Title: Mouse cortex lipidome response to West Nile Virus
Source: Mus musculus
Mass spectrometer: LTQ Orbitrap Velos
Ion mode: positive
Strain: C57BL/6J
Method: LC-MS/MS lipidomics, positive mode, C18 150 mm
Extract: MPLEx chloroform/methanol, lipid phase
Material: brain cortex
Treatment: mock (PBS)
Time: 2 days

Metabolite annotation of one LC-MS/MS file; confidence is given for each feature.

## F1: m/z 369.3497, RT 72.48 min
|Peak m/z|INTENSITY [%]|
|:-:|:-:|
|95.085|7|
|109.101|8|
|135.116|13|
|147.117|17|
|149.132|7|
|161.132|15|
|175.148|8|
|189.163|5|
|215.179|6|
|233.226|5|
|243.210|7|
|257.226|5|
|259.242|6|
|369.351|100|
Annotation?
The ion is C27H45+. Likely class: Steroids and steroid derivatives. Confidence 1.00.
Assigned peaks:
- 369.351: C27H45+ precursor
- 259.242: C19H31+
- 257.226: C19H29+
- 243.210: C18H27+
- 233.226: C17H29+
- 215.179: C16H23+
- 189.163: C14H21+
- 175.148: C13H19+
- 161.132: C12H17+
- 149.132: C11H17+
- 147.117: C11H15+
- 135.116: C10H15+
- 109.101: C8H13+
- 95.085: C7H11+

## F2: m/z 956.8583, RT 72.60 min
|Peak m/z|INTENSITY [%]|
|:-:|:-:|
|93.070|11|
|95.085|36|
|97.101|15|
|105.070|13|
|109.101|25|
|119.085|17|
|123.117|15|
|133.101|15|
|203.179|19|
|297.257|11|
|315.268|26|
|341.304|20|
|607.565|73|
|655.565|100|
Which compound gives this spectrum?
Level 3: TG 58:4 | C61H110O6 | [M+NH4]+.
Assigned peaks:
- 655.565: C43H75O4+
- 607.565: C39H75O4+
- 341.304: C21H41O3+
- 315.268: C22H35O+
- 297.257: C22H33+
- 203.179: C15H23+
- 133.101: C10H13+
- 123.117: C9H15+
- 119.085: C9H11+
- 109.101: C8H13+
- 105.070: C8H9+
- 97.101: C7H13+
- 95.085: C7H11+
- 93.070: C7H9+

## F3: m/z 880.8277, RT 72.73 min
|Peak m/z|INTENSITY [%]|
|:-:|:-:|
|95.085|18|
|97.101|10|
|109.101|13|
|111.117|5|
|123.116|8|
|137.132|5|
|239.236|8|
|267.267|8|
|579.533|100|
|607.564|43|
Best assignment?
Level 3: TG 52:0 | C55H106O6 | [M+NH4]+. Only the total of carbons and double bonds is known.
Assigned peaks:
- 607.564: C39H75O4+
- 579.533: C37H71O4+
- 267.267: C18H35O+
- 239.236: C16H31O+
- 137.132: C10H17+
- 123.116: C9H15+
- 111.117: C8H15+
- 109.101: C8H13+
- 97.101: C7H13+
- 95.085: C7H11+

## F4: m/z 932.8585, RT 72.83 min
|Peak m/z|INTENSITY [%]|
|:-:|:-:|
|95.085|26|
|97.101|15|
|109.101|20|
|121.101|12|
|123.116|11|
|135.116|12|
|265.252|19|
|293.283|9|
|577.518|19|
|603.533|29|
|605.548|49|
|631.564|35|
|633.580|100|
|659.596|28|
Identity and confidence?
[M+NH4]+ of TG 56:2, C59H110O6 (rule-based lipid annotation).
Assigned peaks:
- 659.596: C43H79O4+
- 633.580: C41H77O4+
- 631.564: C41H75O4+
- 605.548: C39H73O4+
- 603.533: C39H71O4+
- 577.518: C37H69O4+
- 293.283: C20H37O+
- 265.252: C18H33O+
- 135.116: C10H15+
- 123.116: C9H15+
- 121.101: C9H13+
- 109.101: C8H13+
- 97.101: C7H13+
- 95.085: C7H11+

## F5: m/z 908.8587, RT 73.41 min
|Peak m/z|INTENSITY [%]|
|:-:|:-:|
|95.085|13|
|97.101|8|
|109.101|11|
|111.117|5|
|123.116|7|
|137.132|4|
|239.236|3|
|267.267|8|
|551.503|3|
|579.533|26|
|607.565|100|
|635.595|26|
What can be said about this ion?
Level 3: TG 54:0 | C57H110O6 | [M+NH4]+. Only the total of carbons and double bonds is known.
Assigned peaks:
- 635.595: C41H79O4+
- 607.565: C39H75O4+
- 579.533: C37H71O4+
- 267.267: C18H35O+
- 137.132: C10H17+
- 123.116: C9H15+
- 111.117: C8H15+
- 109.101: C8H13+
- 97.101: C7H13+
- 95.085: C7H11+

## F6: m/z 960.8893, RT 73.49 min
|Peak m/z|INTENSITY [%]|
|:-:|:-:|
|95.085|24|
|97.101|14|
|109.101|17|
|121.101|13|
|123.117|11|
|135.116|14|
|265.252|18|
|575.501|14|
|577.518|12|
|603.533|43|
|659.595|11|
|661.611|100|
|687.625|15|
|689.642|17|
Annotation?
[M+NH4]+ of TG 58:2, C61H114O6 (rule-based lipid annotation). Sum composition; the individual chains are not resolved.
Assigned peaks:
- 689.642: C45H85O4+
- 687.625: C45H83O4+
- 661.611: C43H81O4+
- 659.595: C43H79O4+
- 603.533: C39H71O4+
- 577.518: C37H69O4+
- 575.501: C37H67O4+
- 265.252: C18H33O+
- 135.116: C10H15+
- 123.117: C9H15+
- 121.101: C9H13+
- 109.101: C8H13+
- 97.101: C7H13+
- 95.085: C7H11+

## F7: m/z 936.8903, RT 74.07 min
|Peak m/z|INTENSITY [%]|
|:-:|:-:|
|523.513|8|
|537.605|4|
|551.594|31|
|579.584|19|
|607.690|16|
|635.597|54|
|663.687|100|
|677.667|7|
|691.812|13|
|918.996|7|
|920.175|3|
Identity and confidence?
The ion is C59H118NO6+. Likely class: Glycerolipids. Confidence 1.00.
Assigned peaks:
- 635.597: C41H79O4+

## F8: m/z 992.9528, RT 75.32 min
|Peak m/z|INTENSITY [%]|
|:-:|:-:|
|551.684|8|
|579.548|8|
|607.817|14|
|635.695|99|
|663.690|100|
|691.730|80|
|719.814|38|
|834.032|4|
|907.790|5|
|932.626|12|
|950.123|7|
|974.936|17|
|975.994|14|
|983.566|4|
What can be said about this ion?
The ion is C63H126NO6+. Confidence 0.98.
Assigned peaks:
- 691.730: C47H95O2+

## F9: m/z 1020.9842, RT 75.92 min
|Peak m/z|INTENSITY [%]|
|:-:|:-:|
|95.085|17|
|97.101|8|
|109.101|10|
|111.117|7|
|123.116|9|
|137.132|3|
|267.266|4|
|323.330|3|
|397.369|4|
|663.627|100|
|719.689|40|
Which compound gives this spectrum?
triacylglycerol; TG 62:0; C65H126O6; [M+NH4]+. Only the total of carbons and double bonds is known.
Assigned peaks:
- 719.689: C47H91O4+
- 663.627: C43H83O4+
- 123.116: C9H15+
- 111.117: C8H15+
- 109.101: C8H13+
- 97.101: C7H13+
- 95.085: C7H11+

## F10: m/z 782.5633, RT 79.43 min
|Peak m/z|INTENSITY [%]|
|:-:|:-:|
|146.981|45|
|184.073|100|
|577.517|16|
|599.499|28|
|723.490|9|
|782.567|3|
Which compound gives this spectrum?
The ion is C42H82NNaO8P+. Confidence 0.97.
Assigned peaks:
- 782.567: C42H82NNaO8P+ precursor
- 723.490: C39H73NaO8P+
- 599.499: C37H68NaO4+
- 146.981: C2H5NaO4P+
